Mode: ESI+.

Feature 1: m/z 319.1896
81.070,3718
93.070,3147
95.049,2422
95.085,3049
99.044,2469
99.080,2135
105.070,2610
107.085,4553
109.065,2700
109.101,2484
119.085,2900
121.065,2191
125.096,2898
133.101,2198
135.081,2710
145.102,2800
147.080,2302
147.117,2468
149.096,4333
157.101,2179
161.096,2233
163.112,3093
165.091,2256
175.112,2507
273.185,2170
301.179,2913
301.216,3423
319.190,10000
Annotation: The ion is C19H27O4+. (p = 1.00). Observed at 300 s.
Peaks: 319.190 C19H27O4+ (precursor); 301.179 C19H25O3+ (H2O lost); 273.185 C18H25O2+ (CH2O2 lost); 175.112 C12H15O+; 165.091 C10H13O2+; 163.112 C11H15O+; 161.096 C11H13O+; 157.101 C12H13+; 147.117 C11H15+; 147.080 C10H11O+; 145.102 C11H13+; 121.065 C8H9O+; 119.085 C9H11+; 109.101 C8H13+; 109.065 C7H9O+; 107.085 C8H11+; 105.070 C8H9+; 99.080 C6H11O+; 99.044 C5H7O2+; 95.085 C7H11+; 95.049 C6H7O+; 93.070 C7H9+; 81.070 C6H9+

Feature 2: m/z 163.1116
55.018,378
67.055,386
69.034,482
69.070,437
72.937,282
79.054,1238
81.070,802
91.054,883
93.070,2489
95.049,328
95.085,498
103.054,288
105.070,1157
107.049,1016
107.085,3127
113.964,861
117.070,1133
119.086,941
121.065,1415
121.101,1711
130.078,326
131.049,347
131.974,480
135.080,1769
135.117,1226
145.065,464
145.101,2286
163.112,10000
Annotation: The ion is C11H15O+. (p = 1.00). Observed at 302 s.
Peaks: 163.112 C11H15O+ (precursor); 145.101 C11H13+ (H2O lost); 135.117 C10H15+ (CO lost); 130.078 C10H10+•; 121.065 C8H9O+ (C3H6 lost); 119.086 C9H11+ (C2H4O lost); 117.070 C9H9+ (C2H6O lost); 107.085 C8H11+ (C3H4O lost); 107.049 C7H7O+ (C4H8 lost); 105.070 C8H9+ (C3H6O lost); 103.054 C8H7+ (C3H8O lost); 95.085 C7H11+ (C4H4O lost); 95.049 C6H7O+ (C5H8 lost); 93.070 C7H9+ (C4H6O lost); 91.054 C7H7+ (C4H8O lost); 81.070 C6H9+ (C5H6O lost); 79.054 C6H7+ (C5H8O lost); 69.070 C5H9+ (C6H6O lost); 69.034 C4H5O+ (C7H10 lost); 67.055 C5H7+ (C6H8O lost); 55.018 C3H3O+

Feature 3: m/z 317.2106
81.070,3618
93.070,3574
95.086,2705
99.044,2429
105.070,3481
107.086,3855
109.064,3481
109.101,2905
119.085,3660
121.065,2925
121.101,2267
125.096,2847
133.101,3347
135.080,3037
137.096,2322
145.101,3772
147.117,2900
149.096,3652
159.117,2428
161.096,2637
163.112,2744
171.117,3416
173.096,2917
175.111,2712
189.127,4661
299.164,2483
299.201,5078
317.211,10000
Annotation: The ion is C20H29O3+. (p = 1.00). Observed at 302 s.
Peaks: 317.211 C20H29O3+ (precursor); 299.201 C20H27O2+ (H2O lost); 189.127 C13H17O+; 175.111 C12H15O+; 173.096 C12H13O+; 171.117 C13H15+; 163.112 C11H15O+; 161.096 C11H13O+; 159.117 C12H15+; 147.117 C11H15+; 145.101 C11H13+; 137.096 C9H13O+; 121.065 C8H9O+; 119.085 C9H11+; 109.101 C8H13+; 109.064 C7H9O+; 107.086 C8H11+; 105.070 C8H9+; 99.044 C5H7O2+; 95.086 C7H11+; 93.070 C7H9+; 81.070 C6H9+

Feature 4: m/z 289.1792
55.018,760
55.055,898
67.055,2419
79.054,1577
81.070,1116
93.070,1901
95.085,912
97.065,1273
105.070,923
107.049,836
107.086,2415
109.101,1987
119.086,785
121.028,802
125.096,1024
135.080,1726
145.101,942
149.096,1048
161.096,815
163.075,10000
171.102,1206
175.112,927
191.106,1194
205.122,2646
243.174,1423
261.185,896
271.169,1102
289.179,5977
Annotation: The ion is C18H25O3+. (p = 1.00). Observed at 302 s.
Peaks: 289.179 C18H25O3+ (precursor); 271.169 C18H23O2+ (H2O lost); 261.185 C17H25O2+ (CO lost); 243.174 C17H23O+ (CH2O2 lost); 205.122 C13H17O2+ (C5H8O lost); 191.106 C12H15O2+ (C6H10O lost); 175.112 C12H15O+; 171.102 C9H15O3+; 163.075 C10H11O2+; 161.096 C11H13O+; 145.101 C11H13+; 121.028 C7H5O2+; 119.086 C9H11+; 109.101 C8H13+; 107.086 C8H11+; 107.049 C7H7O+; 105.070 C8H9+; 97.065 C6H9O+; 95.085 C7H11+; 93.070 C7H9+; 81.070 C6H9+; 79.054 C6H7+; 67.055 C5H7+; 55.055 C4H7+; 55.018 C3H3O+

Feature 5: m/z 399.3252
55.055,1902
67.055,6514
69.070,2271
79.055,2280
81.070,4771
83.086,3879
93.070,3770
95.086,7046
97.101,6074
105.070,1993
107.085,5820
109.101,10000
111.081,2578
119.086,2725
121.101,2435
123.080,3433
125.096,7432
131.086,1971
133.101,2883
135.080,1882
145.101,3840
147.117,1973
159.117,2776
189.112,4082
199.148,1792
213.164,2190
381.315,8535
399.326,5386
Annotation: The ion is C27H43O2+. Class: Steroids and steroid derivatives. (p = 1.00). Observed at 303 s.
Peaks: 399.326 C27H43O2+ (precursor); 381.315 C27H41O+ (H2O lost); 213.164 C16H21+; 199.148 C15H19+; 159.117 C12H15+; 147.117 C11H15+; 145.101 C11H13+; 131.086 C10H11+; 119.086 C9H11+; 111.081 C7H11O+; 109.101 C8H13+; 107.085 C8H11+; 105.070 C8H9+; 97.101 C7H13+; 95.086 C7H11+; 93.070 C7H9+; 83.086 C6H11+; 81.070 C6H9+; 79.055 C6H7+; 69.070 C5H9+; 67.055 C5H7+; 55.055 C4H7+

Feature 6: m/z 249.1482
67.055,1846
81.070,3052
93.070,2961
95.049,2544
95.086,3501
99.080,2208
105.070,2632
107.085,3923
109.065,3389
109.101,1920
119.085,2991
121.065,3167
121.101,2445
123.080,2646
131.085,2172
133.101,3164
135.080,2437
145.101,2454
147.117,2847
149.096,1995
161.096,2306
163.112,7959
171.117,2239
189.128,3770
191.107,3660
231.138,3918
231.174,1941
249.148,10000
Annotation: The ion is C15H21O3+. (p = 1.00). Observed at 305 s.
Peaks: 249.148 C15H21O3+ (precursor); 231.138 C15H19O2+ (H2O lost); 191.107 C12H15O2+ (C3H6O lost); 189.128 C13H17O+ (C2H4O2 lost); 171.117 C13H15+ (C2H6O3 lost); 163.112 C11H15O+ (C4H6O2 lost); 161.096 C11H13O+ (C4H8O2 lost); 147.117 C11H15+; 145.101 C11H13+; 131.085 C10H11+; 121.065 C8H9O+; 119.085 C9H11+; 109.101 C8H13+; 109.065 C7H9O+; 107.085 C8H11+; 105.070 C8H9+; 99.080 C6H11O+; 95.086 C7H11+; 95.049 C6H7O+; 93.070 C7H9+; 81.070 C6H9+; 67.055 C5H7+

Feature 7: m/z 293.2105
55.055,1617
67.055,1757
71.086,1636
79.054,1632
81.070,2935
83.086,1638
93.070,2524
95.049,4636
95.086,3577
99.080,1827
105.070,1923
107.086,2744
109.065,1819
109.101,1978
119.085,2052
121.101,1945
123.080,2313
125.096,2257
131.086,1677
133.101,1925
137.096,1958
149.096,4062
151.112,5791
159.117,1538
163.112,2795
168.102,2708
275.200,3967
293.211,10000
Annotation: The ion is C18H29O3+. (p = 1.00). Observed at 307 s.
Peaks: 293.211 C18H29O3+ (precursor); 275.200 C18H27O2+ (H2O lost); 163.112 C11H15O+; 159.117 C12H15+; 151.112 C10H15O+; 137.096 C9H13O+; 131.086 C10H11+; 119.085 C9H11+; 109.101 C8H13+; 109.065 C7H9O+; 107.086 C8H11+; 105.070 C8H9+; 99.080 C6H11O+; 95.086 C7H11+; 95.049 C6H7O+; 93.070 C7H9+; 83.086 C6H11+; 81.070 C6H9+; 79.054 C6H7+; 71.086 C5H11+; 67.055 C5H7+; 55.055 C4H7+

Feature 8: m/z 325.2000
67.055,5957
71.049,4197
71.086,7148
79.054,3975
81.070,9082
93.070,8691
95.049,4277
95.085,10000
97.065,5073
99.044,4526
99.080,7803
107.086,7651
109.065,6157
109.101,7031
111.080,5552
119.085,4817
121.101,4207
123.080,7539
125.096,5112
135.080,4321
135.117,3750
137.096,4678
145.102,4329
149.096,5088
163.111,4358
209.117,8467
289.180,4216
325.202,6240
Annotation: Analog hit: FA 18:3;O2 | [M+H-H2O]+ | delta +31.9898 | +O2. Ion formula C18H29O5+. Treat the relationship as a lead only. Observed at 307 s.
Peaks: 325.202 C18H29O5+ (precursor); 209.117 C12H17O3+; 163.111 C11H15O+; 145.102 C11H13+; 137.096 C9H13O+; 135.117 C10H15+; 119.085 C9H11+; 111.080 C7H11O+; 109.101 C8H13+; 109.065 C7H9O+; 107.086 C8H11+; 99.044 C5H7O2+; 97.065 C6H9O+; 95.085 C7H11+; 95.049 C6H7O+; 93.070 C7H9+; 81.070 C6H9+; 79.054 C6H7+; 71.049 C4H7O+; 67.055 C5H7+

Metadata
Organism or sample type: Homo sapiens
Acquired on: Q Exactive
Material: stool
Time: visit 1
Extract: ethanol-water (9:1)
Method: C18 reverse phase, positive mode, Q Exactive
Treatment: sleep restriction/sleep loss
Data set: ONR Primary - Stool
Keywords: metabolomics, GNPS, Humans, Sleep
Repository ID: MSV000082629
